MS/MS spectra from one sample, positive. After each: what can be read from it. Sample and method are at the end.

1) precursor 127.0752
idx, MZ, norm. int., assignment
1, 53.039, 6, C4H5+ (C3H6O2 lost)
2, 55.018, 1, 
3, 57.034, 1, 
4, 57.935, 3, 
5, 59.050, 1, 
6, 59.061, 1, 
7, 65.039, 2, C5H5+ (C2H6O2 lost)
8, 67.055, 8, C5H7+ (C2H4O2 lost)
9, 69.034, 3, C4H5O+ (C3H6O lost)
10, 71.049, 3, C4H7O+ (C3H4O lost)
11, 81.034, 16, C5H5O+ (C2H6O lost)
12, 82.041, 1, 
13, 83.049, 1, 
14, 84.960, 9, 
15, 85.028, 2, 
16, 85.963, 2, 
17, 86.956, 1, 
18, 95.049, 50, C6H7O+ (CH4O lost)
19, 96.052, 1, 
20, 96.057, 1, 
21, 97.028, 1, 
22, 97.065, 13, C6H9O+ (CH2O lost)
23, 99.044, 2, 
24, 102.970, 2, 
25, 109.028, 2, 
26, 112.052, 4, 
27, 116.972, 2, 
28, 127.075, 100, C7H11O2+ precursor
Assignment: Ion C7H11O2+, likely [M+H]+ of C7H10O2; structure open. Retention time: 5.1 min.

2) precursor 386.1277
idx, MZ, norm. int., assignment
1, 156.011, 9, C6H6NO2S+
2, 229.109, 65, C12H13N4O+
3, 230.115, 25, C12H14N4O+•
4, 231.124, 31, C12H15N4O+
5, 328.686, 5, 
6, 386.127, 100, C18H20N5O3S+ precursor
Assignment: Ion C18H20N5O3S+, likely [M+H]+ of C18H19N5O3S; structure open. Retention time: 5.1 min.
Candidates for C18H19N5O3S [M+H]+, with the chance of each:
- Nc1ccc(S(=O)(=O)Nc2nc3ccccc3nc2N2CCOCC2)cc1: 0.26
- none of these: 0.74

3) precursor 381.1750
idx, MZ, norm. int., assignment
1, 71.049, 6, C4H7O+
2, 75.044, 9, C3H7O2+
3, 81.034, 8, C5H5O+
4, 85.028, 13, C4H5O2+
5, 87.044, 4, 
6, 95.049, 24, C6H7O+
7, 99.044, 31, C5H7O2+
8, 109.028, 7, C6H5O2+
9, 113.060, 5, C6H9O2+
10, 125.060, 21, C7H9O2+
11, 127.075, 7, C7H11O2+
12, 141.054, 7, C7H9O3+
13, 155.070, 100, C8H11O3+
14, 156.073, 4, 
15, 159.066, 4, 
16, 173.081, 7, C8H13O4+
17, 207.051, 4, 
Assignment: Ion formula C16H29O10+; adduct and structure open. Retention time: 5.2 min.
Candidates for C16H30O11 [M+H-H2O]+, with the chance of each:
- COCC1OC(OC2C(COC)OC(O)C(OC)C2O)C(OC)C(O)C1O: 0.30
- COCC1OC(OC2C(COC)OC(O)C(O)C2OC)C(O)C(OC)C1O: 0.12
- none of these: 0.58

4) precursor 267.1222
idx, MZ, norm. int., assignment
1, 55.055, 5, C4H7+
2, 56.953, 1, 
3, 71.049, 15, C4H7O+
4, 81.034, 2, 
5, 83.049, 18, C5H7O+
6, 89.945, 1, 
7, 95.049, 1, C6H7O+
8, 101.060, 6, C5H9O2+
9, 107.049, 100, C7H7O+
10, 108.052, 5, 
11, 112.882, 1, 
12, 121.065, 2, C8H9O+
13, 148.865, 1, 
14, 149.060, 2, C9H9O2+
15, 159.080, 7, 
16, 161.081, 2, 
17, 267.123, 36, C14H19O5+ precursor
Assignment: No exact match. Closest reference: Phomopsolid B, CC=C(C)C(=O)OC1C=CC(=O)OC1C=CC(O)C(C)O ([M+H-H2O]+ 279.1227), shifted by -12.0000 (-C). 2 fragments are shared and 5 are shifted. That gives C14H19O5+. The link is tentative. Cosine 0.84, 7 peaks. Retention time: 5.3 min.

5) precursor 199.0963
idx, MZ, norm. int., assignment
1, 53.039, 2, 
2, 59.050, 100, C3H7O+
3, 60.053, 1, 
4, 67.055, 2, 
5, 71.049, 3, 
6, 74.097, 11, 
7, 79.054, 3, 
8, 81.034, 17, C5H5O+
9, 85.065, 3, 
10, 91.054, 5, C7H7+
11, 95.049, 10, C6H7O+
12, 97.028, 2, 
13, 97.065, 4, C6H9O+
14, 100.076, 3, 
15, 109.028, 27, C6H5O2+ (C4H10O2 lost)
16, 111.044, 2, 
17, 113.060, 8, C6H9O2+ (C4H6O2 lost)
18, 124.052, 2, 
19, 125.060, 6, C7H9O2+ (C3H6O2 lost)
20, 139.039, 4, 
21, 140.047, 14, C7H8O3+•
22, 141.055, 84, C7H9O3+ (C3H6O lost)
23, 142.058, 3, 
24, 158.154, 1, 
25, 199.096, 94, C10H15O4+ precursor
Assignment: Ion formula C10H15O4+; adduct and structure open. Retention time: 5.3 min.

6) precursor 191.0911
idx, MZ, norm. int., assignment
1, 55.018, 10, C3H3O+
2, 59.050, 20, C3H7O+
3, 69.034, 21, C4H5O+
4, 71.049, 24, C4H7O+
5, 75.044, 51, C3H7O2+
6, 81.034, 20, C5H5O+
7, 85.028, 76, C4H5O2+
8, 87.044, 7, C4H7O2+
9, 95.049, 100, C6H7O+ (C2H8O4 lost)
10, 95.086, 5, C7H11+ (CH4O5 lost)
11, 97.029, 8, C5H5O2+ (C3H10O3 lost)
12, 99.044, 95, C5H7O2+ (C3H8O3 lost)
13, 107.085, 9, 
14, 109.028, 23, C6H5O2+ (C2H10O3 lost)
15, 109.101, 6, 
16, 113.059, 6, C6H9O2+ (C2H6O3 lost)
17, 121.101, 23, 
18, 125.060, 26, C7H9O2+ (CH6O3 lost)
19, 127.039, 10, C6H7O3+ (C2H8O2 lost)
20, 127.075, 10, C7H11O2+ (CH2O2 + H2O lost)
21, 131.048, 6, 
22, 135.117, 39, 
23, 149.132, 5, 
24, 155.070, 34, C8H11O3+ (2 H2O lost)
25, 157.948, 5, 
26, 167.951, 6, 
27, 191.093, 8, C8H15O5+ precursor
Assignment: Ion formula C8H15O5+; adduct and structure open. Retention time: 5.3 min.
Candidates, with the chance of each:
- 2,3-dimethoxy-6,8-dioxabicyclo[3.2.1]octan-4-ol, COC1C2COC(O2)C(O)C1OC as [M+H]+: 0.10
- COCC1OC(O)C(OC)C(O)C1O as [M+H-H2O]+: 0.09
- none of these: 0.81

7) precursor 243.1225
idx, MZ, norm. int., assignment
1, 57.070, 3, 
2, 59.050, 88, C3H7O+
3, 71.086, 13, C5H11+
4, 79.054, 3, 
5, 81.034, 4, C5H5O+
6, 97.065, 6, C6H9O+
7, 103.075, 26, C5H11O2+
8, 109.028, 26, C6H5O2+
9, 113.131, 2, 
10, 125.060, 11, C7H9O2+
11, 127.039, 9, C6H7O3+
12, 135.043, 3, 
13, 139.039, 3, 
14, 141.054, 25, C7H9O3+
15, 155.070, 3, 
16, 158.119, 3, 
17, 185.081, 23, C9H13O4+ (C3H6O lost)
18, 243.122, 100, C12H19O5+ precursor
Assignment: Ion formula C12H19O5+; adduct and structure open. Retention time: 5.4 min.

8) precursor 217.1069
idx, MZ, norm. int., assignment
1, 53.039, 6, C4H5+
2, 59.050, 100, C3H7O+
3, 69.070, 5, C5H9+
4, 71.050, 8, C4H7O+
5, 81.034, 25, C5H5O+
6, 95.049, 6, C6H7O+
7, 99.044, 9, C5H7O2+
8, 109.028, 18, C6H5O2+
9, 111.044, 5, C6H7O2+
10, 113.060, 25, C6H9O2+
11, 141.055, 47, C7H9O3+ (C3H8O2 lost)
12, 159.065, 24, C7H11O4+ (C3H6O lost)
13, 189.053, 5, 
14, 217.105, 49, C10H17O5+ precursor
Assignment: Ion formula C10H17O5+; adduct and structure open. Retention time: 5.4 min.

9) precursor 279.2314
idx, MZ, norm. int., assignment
1, 67.055, 78, C5H7+
2, 69.070, 8, C5H9+
3, 71.086, 18, C5H11+
4, 80.948, 7, 
5, 81.070, 100, C6H9+
6, 83.086, 8, C6H11+
7, 93.070, 18, C7H9+
8, 95.086, 87, C7H11+
9, 97.101, 8, C7H13+
10, 99.080, 22, C6H11O+
11, 107.086, 19, C8H11+
12, 109.101, 43, C8H13+
13, 121.101, 8, C9H13+
14, 123.116, 32, C9H15+
15, 124.087, 7, 
16, 133.101, 8, C10H13+
17, 135.117, 9, C10H15+
18, 137.132, 24, C10H17+
19, 145.101, 7, C11H13+
20, 147.117, 27, C11H15+
21, 149.132, 19, C11H17+
22, 163.112, 7, C11H15O+
23, 173.132, 7, 
24, 204.044, 7, 
25, 233.107, 19, 
26, 251.117, 9, 
27, 261.221, 18, C18H29O+ (H2O lost)
28, 279.231, 88, C18H31O2+ precursor
Assignment: Ion formula C18H31O2+; adduct and structure open. Class: Fatty Acyls. Retention time: 5.4 min.

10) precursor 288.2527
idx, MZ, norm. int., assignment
1, 56.050, 18, C3H6N+
2, 57.070, 8, C4H9+
3, 58.066, 100, C3H8N+
4, 59.069, 2, 
5, 71.086, 7, C5H11+
6, 74.024, 11, C2H4NO2+
7, 74.060, 42, C3H8NO+
8, 84.044, 7, C4H6NO+
9, 85.101, 3, 
10, 90.976, 2, 
11, 102.055, 98, C4H8NO2+
12, 120.066, 7, C4H10NO3+
13, 208.883, 3, 
14, 226.894, 3, 
15, 242.248, 52, C15H32NO+ (CH2O2 lost)
16, 243.252, 5, 
17, 264.872, 2, 
18, 288.253, 56, C16H34NO3+ precursor
Assignment: Ion C16H34NO3+, likely [M+H]+ of C16H33NO3; structure open. Class: Carboxylic acids and derivatives. Retention time: 5.5 min.

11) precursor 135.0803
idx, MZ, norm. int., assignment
1, 65.039, 2, 
2, 76.933, 1, 
3, 79.054, 10, C6H7+ (C3H4O lost)
4, 91.054, 14, C7H7+ (C2H4O lost)
5, 93.070, 2, 
6, 94.900, 2, 
7, 105.070, 11, C8H9+ (CH2O lost)
8, 107.049, 7, C7H7O+ (C2H4 lost)
9, 107.086, 100, C8H11+ (CO lost)
10, 108.089, 6, 
11, 109.065, 4, C7H9O+ (C2H2 lost)
12, 109.076, 5, 
13, 135.080, 12, C9H11O+ precursor
Assignment: Ion formula C9H11O+; adduct and structure open. Class: Benzene and substituted derivatives. Retention time: 5.5 min.

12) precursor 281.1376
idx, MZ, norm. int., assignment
1, 55.018, 1, 
2, 55.055, 3, 
3, 57.034, 17, C3H5O+
4, 61.029, 14, C2H5O2+
5, 69.034, 38, C4H5O+
6, 71.049, 3, 
7, 73.029, 3, 
8, 81.034, 5, C5H5O+
9, 83.049, 15, C5H7O+
10, 85.029, 14, C4H5O2+
11, 87.044, 3, 
12, 91.039, 11, C3H7O3+
13, 91.054, 2, 
14, 99.044, 4, 
15, 103.039, 1, 
16, 105.070, 2, 
17, 107.086, 56, C8H11+
18, 108.089, 3, 
19, 111.044, 12, C6H7O2+
20, 119.086, 9, C9H11+
21, 129.055, 11, C6H9O3+
22, 135.080, 100, C9H11O+
23, 136.084, 5, 
24, 139.039, 1, 
25, 147.065, 6, C6H11O4+
Assignment: Ion formula C15H21O5+; adduct and structure open. Retention time: 5.5 min.
Candidates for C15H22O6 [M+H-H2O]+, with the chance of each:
- Cc1ccc(C2OC(CO)C(O)C(C(O)CO)O2)cc1C: 0.27
- Cc1ccc(C2OCC(O)C(C(O)C(O)CO)O2)cc1C: 0.09
- Cc1ccc(C2OCC(O)C(C(O)C(O)CO)O2)c(C)c1: 0.07
- none of these: 0.57

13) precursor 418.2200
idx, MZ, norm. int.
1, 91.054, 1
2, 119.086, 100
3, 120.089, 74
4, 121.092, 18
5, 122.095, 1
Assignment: No confident match or formula. Retention time: 5.6 min.

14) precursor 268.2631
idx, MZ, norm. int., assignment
1, 52.001, 5, 
2, 57.070, 5, C4H9+
3, 69.070, 7, C5H9+
4, 95.012, 7, 
5, 97.101, 10, C7H13+
6, 137.061, 6, 
7, 170.815, 6, 
8, 206.260, 7, 
9, 226.253, 12, C15H32N+ (C2H2O lost)
10, 268.263, 100, C17H34NO+ precursor
Assignment: Ion formula C17H34NO+; adduct and structure open. Retention time: 5.6 min.

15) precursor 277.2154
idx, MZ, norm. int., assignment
1, 53.062, 5, 
2, 57.070, 7, C4H9+
3, 67.055, 12, C5H7+
4, 67.976, 5, 
5, 69.067, 5, 
6, 69.070, 11, C5H9+
7, 79.054, 12, C6H7+
8, 81.070, 34, C6H9+
9, 83.086, 8, C6H11+
10, 93.070, 37, C7H9+
11, 95.086, 12, C7H11+
12, 105.070, 9, C8H9+
13, 107.086, 35, C8H11+
14, 109.101, 9, C8H13+
15, 111.080, 6, C7H11O+
16, 119.086, 8, C9H11+
17, 121.101, 11, C9H13+
18, 133.101, 9, C10H13+
19, 135.117, 24, C10H15+
20, 147.117, 8, C11H15+
21, 149.133, 24, C11H17+
22, 163.149, 8, C12H19+
23, 167.864, 5, 
24, 175.148, 9, C13H19+
25, 231.213, 6, 
26, 263.986, 6, 
27, 277.216, 100, C18H29O2+ precursor
Assignment: Ion formula C18H29O2+; adduct and structure open. Class: Fatty Acyls. Retention time: 5.6 min.

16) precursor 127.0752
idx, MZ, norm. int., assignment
1, 53.039, 5, C4H5+ (C3H6O2 lost)
2, 55.018, 1, 
3, 57.935, 3, 
4, 59.061, 1, 
5, 65.039, 2, C5H5+ (C2H6O2 lost)
6, 67.055, 8, C5H7+ (C2H4O2 lost)
7, 67.935, 1, 
8, 69.034, 2, C4H5O+ (C3H6O lost)
9, 71.049, 3, C4H7O+ (C3H4O lost)
10, 79.054, 1, 
11, 81.034, 17, C5H5O+ (C2H6O lost)
12, 82.041, 1, 
13, 83.049, 2, 
14, 84.960, 10, 
15, 85.029, 1, 
16, 85.076, 1, 
17, 85.963, 2, 
18, 95.049, 49, C6H7O+ (CH4O lost)
19, 96.053, 1, 
20, 97.029, 1, 
21, 97.065, 14, C6H9O+ (CH2O lost)
22, 102.970, 2, 
23, 109.029, 2, 
24, 112.052, 4, 
25, 116.972, 5, 
26, 118.967, 1, 
27, 120.981, 1, 
28, 127.075, 100, C7H11O2+ precursor
Assignment: Ion C7H11O2+, likely [M+H]+ of C7H10O2; structure open. Retention time: 5.6 min.

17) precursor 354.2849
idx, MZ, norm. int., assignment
1, 55.055, 2, 
2, 57.070, 1, 
3, 57.892, 1, 
4, 59.050, 22, C3H7O+
5, 75.939, 1, 
6, 87.044, 14, C4H7O2+
7, 101.096, 6, C6H13O+
8, 103.075, 100, C5H11O2+
9, 104.079, 2, 
10, 146.844, 1, 
11, 154.973, 1, 
12, 163.133, 3, 
13, 304.291, 1, 
Assignment: Ion C17H40NO6+, likely [M+NH4]+ of C17H36O6; structure open. Class: Organooxygen compounds. Retention time: 5.7 min.
Candidates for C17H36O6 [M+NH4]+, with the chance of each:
- CCCCOCCOCCOCOCCOCCOCCCC: 0.42
- none of these: 0.58

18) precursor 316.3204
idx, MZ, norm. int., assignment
1, 57.070, 4, C4H9+
2, 70.066, 2, 
3, 71.086, 4, C5H11+
4, 75.014, 1, 
5, 88.076, 13, 
6, 106.086, 33, 
7, 159.054, 2, 
8, 316.321, 100, C19H42NO2+ precursor
Assignment: Ion formula C19H42NO2+; adduct and structure open. Retention time: 5.9 min.

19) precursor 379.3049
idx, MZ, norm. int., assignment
1, 57.070, 29, C4H9+
2, 71.086, 49, C5H11+
3, 83.086, 10, C6H11+
4, 85.101, 67, C6H13+
5, 89.060, 100, C4H9O2+
6, 133.086, 49, C6H13O3+
7, 177.112, 5, C8H17O4+
8, 239.149, 13, C10H23O6+
9, 379.305, 5, C20H43O6+ precursor
Assignment: Ion formula C20H43O6+; adduct and structure open. Class: Organooxygen compounds. Retention time: 6.0 min.

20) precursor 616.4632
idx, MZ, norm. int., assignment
1, 57.070, 28, C4H9+
2, 71.086, 34, C5H11+
3, 83.086, 10, C6H11+
4, 85.101, 36, C6H13+
5, 89.060, 100, C4H9O2+
6, 119.008, 6, 
7, 126.910, 6, 
8, 133.086, 53, C6H13O3+
9, 155.070, 11, C8H11O3+
10, 157.037, 5, 
11, 177.112, 11, C8H17O4+
12, 319.745, 6, 
Assignment: Ion C30H66NO11+, likely [M+NH4]+ of C30H62O11; structure open. Class: Organooxygen compounds. Retention time: 6.0 min.
Candidates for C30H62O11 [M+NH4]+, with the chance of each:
- CCCCCCCCCCOCCOCCOCCOCCOCCOCCOCCOCCOCCOCCO: 0.48
- CC(C)CCCCCCCOCCOCCOCCOCCOCCOCCOCCOCCOCCOCCO (in silico): 0.03
- none of these: 0.49

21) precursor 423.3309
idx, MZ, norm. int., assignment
1, 55.055, 3, 
2, 57.070, 32, C4H9+
3, 59.050, 100, C3H7O+
4, 71.086, 30, C5H11+
5, 83.085, 5, C6H11+
6, 85.101, 25, C6H13+
7, 89.060, 70, C4H9O2+
8, 94.933, 3, 
9, 101.922, 4, 
10, 115.112, 4, C7H15O+
11, 117.091, 5, C6H13O2+
12, 133.086, 34, C6H13O3+
13, 173.154, 6, C10H21O2+
14, 187.842, 4, 
15, 202.119, 4, 
16, 234.733, 4, 
17, 238.186, 3, 
Assignment: Ion C22H47O7+, likely [M+H]+ of C22H46O7; structure open. Class: Organooxygen compounds. Retention time: 6.0 min.

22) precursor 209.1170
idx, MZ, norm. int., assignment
1, 50.027, 3, 
2, 55.078, 3, 
3, 57.070, 34, C4H9+
4, 71.050, 4, C4H7O+
5, 83.049, 7, C5H7O+
6, 84.960, 25, 
7, 111.044, 24, C6H7O2+ (C6H10O lost)
8, 117.960, 30, 
9, 125.060, 19, C7H9O2+ (C5H8O lost)
10, 125.986, 5, 
11, 135.971, 7, 
12, 143.996, 6, 
13, 149.059, 9, C9H9O2+ (C3H8O lost)
14, 153.054, 8, C8H9O3+ (C4H8 lost)
15, 163.111, 6, C11H15O+ (CH2O2 lost)
16, 181.122, 29, C11H17O2+ (CO lost)
17, 191.107, 7, C12H15O2+ (H2O lost)
18, 209.117, 100, C12H17O3+ precursor
Assignment: Ion formula C12H17O3+; adduct and structure open. Retention time: 6.0 min.

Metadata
Species: Homo sapiens
Acquired on: Q Exactive
Time: waking
Material: saliva
Extract: 80% methanol
Dataset: SEED - Saliva Dataset
